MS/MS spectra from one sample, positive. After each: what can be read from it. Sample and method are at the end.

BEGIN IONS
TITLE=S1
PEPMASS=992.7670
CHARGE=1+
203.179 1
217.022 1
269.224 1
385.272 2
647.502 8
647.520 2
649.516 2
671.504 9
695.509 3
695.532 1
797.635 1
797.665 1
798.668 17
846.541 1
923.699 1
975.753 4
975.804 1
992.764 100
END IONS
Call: [M+NH4]+ of TG 62:14, C65H98O6 (rule-based lipid annotation). RT 9.8 min.
Assigned peaks: 203.179 C15H23+; 647.502 C43H67O4+; 647.520 C47H67O+; 649.516 C43H69O4+; 671.504 C45H67O4+; 695.509 C43H69NO6+•; 798.668 C58H86O+•; 992.764 C65H102NO6+ (precursor)

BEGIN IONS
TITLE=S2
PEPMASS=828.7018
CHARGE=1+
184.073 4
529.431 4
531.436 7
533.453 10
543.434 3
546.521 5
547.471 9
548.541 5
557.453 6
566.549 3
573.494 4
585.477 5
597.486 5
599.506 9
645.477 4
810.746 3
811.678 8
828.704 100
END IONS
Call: Precursor ion composition C52H94NO6+; no structure assigned. RT 9.6 min.
Assigned peaks: 184.073 C9H12O4+•; 547.471 C35H63O4+; 548.541 C36H70NO2+; 566.549 C36H72NO3+; 585.477 C37H63NO4+•; 597.486 C39H65O4+; 599.506 C39H67O4+; 811.678 C52H91O6+ loss of NH3; 828.704 C52H94NO6+ (precursor)

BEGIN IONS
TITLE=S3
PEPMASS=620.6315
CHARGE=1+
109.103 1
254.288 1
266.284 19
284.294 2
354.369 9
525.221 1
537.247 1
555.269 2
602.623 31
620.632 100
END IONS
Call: Ion formula C41H82NO2+; adduct and structure open. Class: Sphingolipids. Estimated probability 1.00. RT 8.9 min.
Candidates for C41H81NO2 [M+H]+, with the chance of each: CCCCCCCCCCCCCC=CC(O)C(C)NC(=O)CCCCCCCCCCCCCCCCCCCCCC (in silico): 21%; none of these: 79%
Assigned peaks: 266.284 C18H36N+; 284.294 C18H38NO+; 602.623 C41H80NO+ loss of H2O; 620.632 C41H82NO2+ (precursor)

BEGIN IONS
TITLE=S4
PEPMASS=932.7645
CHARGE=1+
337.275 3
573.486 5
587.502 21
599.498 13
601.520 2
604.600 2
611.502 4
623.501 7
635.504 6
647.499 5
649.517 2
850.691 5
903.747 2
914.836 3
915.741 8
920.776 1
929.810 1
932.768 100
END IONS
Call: Ion formula C60H102NO6+; adduct and structure open. Class: Glycerolipids. Estimated probability 0.96. RT 10.0 min.
Assigned peaks: 337.275 C21H37O3+; 573.486 C37H65O4+; 587.502 C38H67O4+; 601.520 C39H69O4+; 604.600 C40H78NO2+; 611.502 C40H67O4+; 623.501 C41H67O4+; 635.504 C42H67O4+; 649.517 C43H69O4+; 850.691 C54H92NO6+ loss of C6H10; 903.747 C59H99O6+ loss of CH3N; 915.741 C60H99O6+ loss of NH3; 932.768 C60H102NO6+ (precursor)

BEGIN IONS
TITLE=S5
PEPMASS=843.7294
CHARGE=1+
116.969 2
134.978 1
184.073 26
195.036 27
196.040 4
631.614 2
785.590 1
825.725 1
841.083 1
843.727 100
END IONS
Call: SM 44:1;O2, C49H99N2O6P, [M+H]+; sphingomyelin by its class-specific fragments. RT 8.6 min.
Assigned peaks: 184.073 C5H15NO4P+; 843.727 C49H100N2O6P+ (precursor)

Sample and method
Organism listed for the study: Homo sapiens/Rattus norvegicus
Study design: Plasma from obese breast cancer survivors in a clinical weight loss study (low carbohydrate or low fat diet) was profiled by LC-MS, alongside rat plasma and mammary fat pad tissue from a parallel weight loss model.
Method: QTOF positive mode
Dataset: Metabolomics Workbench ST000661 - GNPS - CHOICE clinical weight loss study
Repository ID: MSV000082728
